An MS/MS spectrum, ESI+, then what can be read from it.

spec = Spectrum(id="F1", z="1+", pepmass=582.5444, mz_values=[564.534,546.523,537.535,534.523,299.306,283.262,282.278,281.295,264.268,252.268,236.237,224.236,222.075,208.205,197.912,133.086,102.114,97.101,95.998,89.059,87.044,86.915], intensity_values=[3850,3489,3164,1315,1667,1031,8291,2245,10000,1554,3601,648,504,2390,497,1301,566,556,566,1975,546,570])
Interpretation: Lipid Cer 36:1;O3 (C36H71NO4, [M+H]+); chains and positions are not fixed. Estimated probability 0.98. tR 8.2 min. Collision energy 35.
Assigned peaks: 564.534: C36H70NO3+ loss of H2O | 546.523: C36H68NO2+ loss of 2 H2O | 534.523: C35H68NO2+ loss of CH4O2 | 283.262: C18H35O2+ | 282.278: C18H36NO+ | 264.268: C18H34N+ | 252.268: C17H34N+ | 236.237: C16H30N+ | 224.236: C15H30N+ | 208.205: C14H26N+ | 97.101: C7H13+ | 87.044: C4H7O2+

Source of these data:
Sample origin: Homo sapiens
Mass spectrometer: Obitrap ID-X Tribrid
Decomposition stage: Skeletonised
Material: tibial bone
Clinical group: deceased body donor
Method: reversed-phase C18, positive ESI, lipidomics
Time: 219 days post-mortem
Study: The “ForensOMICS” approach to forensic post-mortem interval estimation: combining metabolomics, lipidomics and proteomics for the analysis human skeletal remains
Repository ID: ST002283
